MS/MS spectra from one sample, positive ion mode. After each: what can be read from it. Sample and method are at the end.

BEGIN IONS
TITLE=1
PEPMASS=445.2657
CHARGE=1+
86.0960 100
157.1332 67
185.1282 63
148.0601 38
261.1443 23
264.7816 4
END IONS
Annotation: Likely formula C20H36N4O7 ([M+H]+, ion C20H37N4O7+). (p = 0.99). Elutes at 7.6 min.
Peaks: 86.0960 C5H12N+ | 148.0601 C5H10NO4+ | 157.1332 C8H17N2O+ | 185.1282 C9H17N2O2+ | 261.1443 C11H21N2O5+

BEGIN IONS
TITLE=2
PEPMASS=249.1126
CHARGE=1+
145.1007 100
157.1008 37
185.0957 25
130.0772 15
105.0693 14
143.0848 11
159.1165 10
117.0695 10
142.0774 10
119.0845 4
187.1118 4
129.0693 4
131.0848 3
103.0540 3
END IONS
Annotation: Likely formula C14H16O4 ([M+H]+, ion C14H17O4+). (p = 0.72). Elutes at 7.7 min.
Peaks: 105.0693 C8H9+ | 117.0695 C9H9+ | 119.0845 C9H11+ | 129.0693 C10H9+ | 130.0772 C10H10+• | 143.0848 C11H11+ | 145.1007 C11H13+ | 157.1008 C12H13+ | 159.1165 C12H15+ | 185.0957 C13H13O+ | 187.1118 C13H15O+

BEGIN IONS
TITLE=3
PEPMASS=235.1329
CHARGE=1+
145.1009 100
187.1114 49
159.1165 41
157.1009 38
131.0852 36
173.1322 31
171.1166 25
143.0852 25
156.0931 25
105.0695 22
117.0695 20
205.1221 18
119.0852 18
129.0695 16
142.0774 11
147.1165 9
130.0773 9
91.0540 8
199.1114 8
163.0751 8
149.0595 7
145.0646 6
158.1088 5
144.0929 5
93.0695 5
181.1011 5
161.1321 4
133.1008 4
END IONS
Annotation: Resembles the [M+H-H2O]+ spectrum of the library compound (C=C1C(=O)OC2C1CCC(C)C(CCC(=O)O)C2(C)O, m/z 265.1434); the precursor differs by -CH2O. Ion formula C14H19O3+. The link is tentative. Elutes at 7.9 min.
Peaks: 91.0540 C7H7+ | 93.0695 C7H9+ | 105.0695 C8H9+ | 117.0695 C9H9+ | 119.0852 C9H11+ | 129.0695 C10H9+ | 131.0852 C10H11+ | 133.1008 C10H13+ | 142.0774 C11H10+• | 143.0852 C11H11+ | 145.0646 C10H9O+ | 145.1009 C11H13+ | 147.1165 C11H15+ | 156.0931 C12H12+• | 157.1009 C12H13+ | 159.1165 C12H15+ | 171.1166 C13H15+ | 173.1322 C13H17+ | 181.1011 C14H13+ | 187.1114 C13H15O+ | 199.1114 C14H15O+

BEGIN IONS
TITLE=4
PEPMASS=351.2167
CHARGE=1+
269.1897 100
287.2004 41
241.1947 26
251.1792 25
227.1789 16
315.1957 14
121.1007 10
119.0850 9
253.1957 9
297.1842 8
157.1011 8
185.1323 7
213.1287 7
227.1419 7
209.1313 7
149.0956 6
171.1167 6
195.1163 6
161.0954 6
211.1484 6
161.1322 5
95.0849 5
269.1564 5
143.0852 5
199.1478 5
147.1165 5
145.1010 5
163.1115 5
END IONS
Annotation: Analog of 7beta,18-Dihydroxykaurenolide (C=C1CC23CC1CCC2C1(C)CCCC2(CO)C(=O)OC(C21)C3O); mass difference +18.0106, +H2O. That gives C20H31O5+. Treat the relationship as a lead only. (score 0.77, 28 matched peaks). Elutes at 7.8 min.
Peaks: 95.0849 C7H11+ | 119.0850 C9H11+ | 121.1007 C9H13+ | 143.0852 C11H11+ | 145.1010 C11H13+ | 147.1165 C11H15+ | 149.0956 C10H13O+ | 157.1011 C12H13+ | 161.0954 C11H13O+ | 161.1322 C12H17+ | 163.1115 C11H15O+ | 171.1167 C13H15+ | 185.1323 C14H17+ | 199.1478 C15H19+ | 227.1789 C17H23+ | 241.1947 C18H25+ | 251.1792 C19H23+ | 269.1897 C19H25O+ | 287.2004 C19H27O2+

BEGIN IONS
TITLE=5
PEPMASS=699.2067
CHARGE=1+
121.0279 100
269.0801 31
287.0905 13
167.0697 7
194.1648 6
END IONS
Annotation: No annotation. Elutes at 7.6 min.

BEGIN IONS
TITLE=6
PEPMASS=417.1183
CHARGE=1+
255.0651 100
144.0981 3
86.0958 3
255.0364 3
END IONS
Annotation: The ion is C21H21O9+. (p = 0.99). Elutes at 8.1 min.
Structure candidates for C21H20O9 [M+H]+, most likely first: Daidzin, O=c1c(-c2ccc(O)cc2)coc2cc(OC3OC(CO)C(O)C(O)C3O)ccc12: 14% | something else: 86%
Peaks: 255.0651 C15H11O4+

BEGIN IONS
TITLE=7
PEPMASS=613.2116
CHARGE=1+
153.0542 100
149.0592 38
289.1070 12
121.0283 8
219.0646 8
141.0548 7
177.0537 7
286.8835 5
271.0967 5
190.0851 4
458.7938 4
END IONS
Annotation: Likely formula C28H36O15 ([M+H]+, ion C28H37O15+). Class: Flavonoids. (p = 0.96). Elutes at 7.7 min.
Peaks: 121.0283 C7H5O2+ | 141.0548 C7H9O3+ | 149.0592 C9H9O2+ | 153.0542 C8H9O3+ | 177.0537 C10H9O3+ | 219.0646 C12H11O4+ | 289.1070 C16H17O5+

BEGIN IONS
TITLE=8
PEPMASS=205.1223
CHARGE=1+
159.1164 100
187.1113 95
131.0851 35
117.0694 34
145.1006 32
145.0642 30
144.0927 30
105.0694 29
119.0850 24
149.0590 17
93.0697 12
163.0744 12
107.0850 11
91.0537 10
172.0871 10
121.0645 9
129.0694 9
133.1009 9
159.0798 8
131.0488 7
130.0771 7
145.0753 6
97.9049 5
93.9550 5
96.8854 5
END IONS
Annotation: The ion is C13H17O2+. (p = 1.00). Elutes at 7.8 min.
Peaks: 91.0537 C7H7+ | 93.0697 C7H9+ | 105.0694 C8H9+ | 107.0850 C8H11+ | 117.0694 C9H9+ | 119.0850 C9H11+ | 121.0645 C8H9O+ | 129.0694 C10H9+ | 131.0488 C9H7O+ | 131.0851 C10H11+ | 133.1009 C10H13+ | 144.0927 C11H12+• | 145.0642 C10H9O+ | 145.1006 C11H13+ | 149.0590 C9H9O2+ | 159.0798 C11H11O+ | 159.1164 C12H15+ | 163.0744 C10H11O2+ | 187.1113 C13H15O+

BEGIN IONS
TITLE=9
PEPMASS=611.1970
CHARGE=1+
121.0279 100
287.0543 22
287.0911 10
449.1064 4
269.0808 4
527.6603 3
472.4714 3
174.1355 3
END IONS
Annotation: The ion is C28H35O15+. (p = 0.98). Elutes at 7.8 min.
Peaks: 121.0279 C7H5O2+ | 287.0543 C15H11O6+ | 287.0911 C16H15O5+ | 449.1064 C21H21O11+

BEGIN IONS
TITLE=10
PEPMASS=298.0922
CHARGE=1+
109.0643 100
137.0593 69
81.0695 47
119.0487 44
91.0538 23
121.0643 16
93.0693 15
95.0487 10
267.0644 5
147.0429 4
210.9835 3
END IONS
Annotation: The ion is C13H16NO7+. (p = 0.99). Elutes at 7.6 min.
Peaks: 81.0695 C6H9+ | 91.0538 C7H7+ | 93.0693 C7H9+ | 95.0487 C6H7O+ | 109.0643 C7H9O+ | 119.0487 C8H7O+ | 121.0643 C8H9O+ | 137.0593 C8H9O2+

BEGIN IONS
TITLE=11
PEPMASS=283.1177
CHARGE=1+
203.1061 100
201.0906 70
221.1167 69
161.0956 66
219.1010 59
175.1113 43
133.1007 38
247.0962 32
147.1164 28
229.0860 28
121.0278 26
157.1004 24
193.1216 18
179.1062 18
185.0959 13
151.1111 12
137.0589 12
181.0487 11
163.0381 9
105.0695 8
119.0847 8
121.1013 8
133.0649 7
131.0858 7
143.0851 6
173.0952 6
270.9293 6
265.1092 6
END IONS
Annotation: The ion is C14H19O6+. (p = 1.00). Elutes at 7.6 min.
Peaks: 105.0695 C8H9+ | 119.0847 C9H11+ | 121.0278 C7H5O2+ | 121.1013 C9H13+ | 131.0858 C10H11+ | 133.0649 C9H9O+ | 133.1007 C10H13+ | 137.0589 C8H9O2+ | 143.0851 C11H11+ | 147.1164 C11H15+ | 151.1111 C10H15O+ | 157.1004 C12H13+ | 161.0956 C11H13O+ | 163.0381 C9H7O3+ | 173.0952 C12H13O+ | 175.1113 C12H15O+ | 179.1062 C11H15O2+ | 181.0487 C9H9O4+ | 185.0959 C13H13O+ | 193.1216 C12H17O2+ | 201.0906 C13H13O2+ | 203.1061 C13H15O2+ | 219.1010 C13H15O3+ | 221.1167 C13H17O3+ | 229.0860 C14H13O3+ | 247.0962 C14H15O4+

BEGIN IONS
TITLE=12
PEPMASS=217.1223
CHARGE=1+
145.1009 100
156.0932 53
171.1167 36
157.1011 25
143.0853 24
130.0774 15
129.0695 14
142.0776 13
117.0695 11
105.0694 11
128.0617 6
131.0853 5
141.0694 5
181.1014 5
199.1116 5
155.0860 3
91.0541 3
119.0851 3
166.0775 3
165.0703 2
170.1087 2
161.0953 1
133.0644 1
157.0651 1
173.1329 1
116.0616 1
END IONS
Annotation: The ion is C14H17O2+. (p = 1.00). Elutes at 7.8 min.
Peaks: 105.0694 C8H9+ | 117.0695 C9H9+ | 129.0695 C10H9+ | 130.0774 C10H10+• | 131.0853 C10H11+ | 141.0694 C11H9+ | 142.0776 C11H10+• | 143.0853 C11H11+ | 145.1009 C11H13+ | 156.0932 C12H12+• | 157.1011 C12H13+ | 171.1167 C13H15+ | 181.1014 C14H13+ | 199.1116 C14H15O+

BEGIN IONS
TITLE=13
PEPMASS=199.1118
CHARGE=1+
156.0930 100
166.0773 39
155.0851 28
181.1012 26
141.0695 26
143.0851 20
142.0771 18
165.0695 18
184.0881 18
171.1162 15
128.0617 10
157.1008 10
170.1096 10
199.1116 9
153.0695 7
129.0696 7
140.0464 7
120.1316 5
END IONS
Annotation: The ion is C14H15O+. (p = 1.00). Elutes at 7.8 min.
Peaks: 128.0617 C10H8+• | 129.0696 C10H9+ | 141.0695 C11H9+ | 142.0771 C11H10+• | 143.0851 C11H11+ | 153.0695 C12H9+ | 155.0851 C12H11+ | 156.0930 C12H12+• | 157.1008 C12H13+ | 165.0695 C13H9+ | 166.0773 C13H10+• | 171.1162 C13H15+ | 181.1012 C14H13+ | 184.0881 C13H12O+• | 199.1116 precursor

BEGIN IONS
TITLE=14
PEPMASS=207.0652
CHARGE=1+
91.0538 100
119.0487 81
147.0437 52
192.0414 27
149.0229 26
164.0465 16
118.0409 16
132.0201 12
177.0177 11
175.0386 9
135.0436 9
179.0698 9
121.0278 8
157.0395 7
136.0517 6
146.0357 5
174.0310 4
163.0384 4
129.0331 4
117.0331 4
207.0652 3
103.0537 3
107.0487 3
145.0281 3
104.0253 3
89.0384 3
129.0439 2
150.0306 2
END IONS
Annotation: C11H12O5, seen as [M+H-H2O]+. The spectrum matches Sinapic acid, COc1cc(C=CC(=O)O)cc(OC)c1O (MSI level 2). Elutes at 7.8 min.
Peaks: 89.0384 C7H5+ | 91.0538 C7H7+ benzyl/tropylium | 103.0537 C8H7+ | 107.0487 C7H7O+ | 117.0331 C8H5O+ | 118.0409 C8H6O+• | 119.0487 C8H7O+ | 121.0278 C7H5O2+ | 129.0331 C9H5O+ | 135.0436 C8H7O2+ | 145.0281 C9H5O2+ | 147.0437 C9H7O2+ coumaroyl acylium | 149.0229 C8H5O3+ | 163.0384 C9H7O3+ caffeoyl acylium | 164.0465 C9H8O3+• | 175.0386 C10H7O3+ | 177.0177 C9H5O4+ | 179.0698 C10H11O3+ | 192.0414 C10H8O4+• | 207.0652 precursor

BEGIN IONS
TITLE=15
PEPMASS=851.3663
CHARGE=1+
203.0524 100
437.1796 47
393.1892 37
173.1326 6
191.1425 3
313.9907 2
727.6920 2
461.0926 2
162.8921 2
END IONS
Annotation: Unassigned. Elutes at 7.8 min.

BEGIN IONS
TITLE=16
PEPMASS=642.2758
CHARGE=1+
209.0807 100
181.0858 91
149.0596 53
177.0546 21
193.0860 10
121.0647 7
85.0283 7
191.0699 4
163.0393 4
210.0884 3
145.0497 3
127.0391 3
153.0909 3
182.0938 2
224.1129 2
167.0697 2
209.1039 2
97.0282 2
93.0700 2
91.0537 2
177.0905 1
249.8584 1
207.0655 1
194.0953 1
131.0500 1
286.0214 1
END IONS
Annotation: Likely formula C30H40O14 ([M+NH4]+, ion C30H44NO14+). (p = 0.99). Elutes at 7.7 min.
Peaks: 85.0283 C4H5O2+ | 121.0647 C8H9O+ | 149.0596 C9H9O2+ | 177.0546 C10H9O3+ | 181.0858 C10H13O3+ | 191.0699 C11H11O3+ | 193.0860 C11H13O3+ | 209.0807 C11H13O4+

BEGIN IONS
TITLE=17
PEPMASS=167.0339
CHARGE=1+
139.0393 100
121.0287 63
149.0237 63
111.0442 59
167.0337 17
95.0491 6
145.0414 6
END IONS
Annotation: Likely formula C8H6O4 ([M+H]+, ion C8H7O4+). (p = 0.94). Elutes at 7.6 min.
Structure candidates for C8H6O4 [M+H]+, most likely first: 4,5-dihydroxyphthalaldehyde, O=Cc1cc(O)c(O)cc1C=O: 46% | 2-(3,4-dioxocyclohexa-1,5-dien-1-yl)acetic acid, O=C(O)CC1=CC(=O)C(=O)C=C1: 3% | something else: 51%
Peaks: 95.0491 C6H7O+ | 111.0442 C6H7O2+ | 121.0287 C7H5O2+ | 139.0393 C7H7O3+ | 149.0237 C8H5O3+ | 167.0337 precursor

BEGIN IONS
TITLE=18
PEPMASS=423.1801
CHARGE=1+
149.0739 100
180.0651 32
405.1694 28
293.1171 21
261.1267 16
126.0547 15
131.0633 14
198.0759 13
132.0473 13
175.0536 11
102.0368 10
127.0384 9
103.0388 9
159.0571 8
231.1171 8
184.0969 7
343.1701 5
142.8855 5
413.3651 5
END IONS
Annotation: Likely formula C17H30N2O8S ([M+H]+, ion C17H31N2O8S+). (p = 0.97). Elutes at 7.5 min.
Structure candidates for C17H30N2O8S [M+H]+, most likely first: CC(C)(CO)C(O)C(=O)NCCC(=O)NCCSC(=O)CC(O)CCC(=O)O: 11% | CC(O)(CC(=O)O)CC(=O)SCCNC(=O)CCNC(=O)C(O)C(C)(C)CO (in silico): 5% | something else: 84%
Peaks: 102.0368 C4H8NS+ | 103.0388 C4H7O3+ | 126.0547 C6H8NO2+ | 127.0384 C6H7O3+ | 131.0633 C5H11N2S+ | 132.0473 C5H10NOS+ | 149.0739 C5H13N2OS+ | 180.0651 C9H10NO3+ | 184.0969 C9H14NO3+ | 198.0759 C9H12NO4+ | 261.1267 C11H21N2O3S+

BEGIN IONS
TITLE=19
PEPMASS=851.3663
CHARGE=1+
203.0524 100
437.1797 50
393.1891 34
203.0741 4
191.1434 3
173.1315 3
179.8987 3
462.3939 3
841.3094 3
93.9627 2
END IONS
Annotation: Unknown. Elutes at 7.7 min.

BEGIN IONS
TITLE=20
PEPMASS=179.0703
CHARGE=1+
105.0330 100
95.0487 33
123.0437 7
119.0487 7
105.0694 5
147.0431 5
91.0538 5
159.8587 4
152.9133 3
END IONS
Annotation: The ion is C10H11O3+. (p = 1.00). Elutes at 7.9 min.
Peaks: 91.0538 C7H7+ | 95.0487 C6H7O+ | 105.0330 C7H5O+ | 105.0694 C8H9+ | 119.0487 C8H7O+ | 123.0437 C7H7O2+ | 147.0431 C9H7O2+

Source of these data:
Source: Sorghum bicolor
Mass spectrometer: Orbitrap Fusion
Material: root
Strain: accession PI56
Method: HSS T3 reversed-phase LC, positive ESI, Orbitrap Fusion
Dataset: Sorghum Root Metabolomics
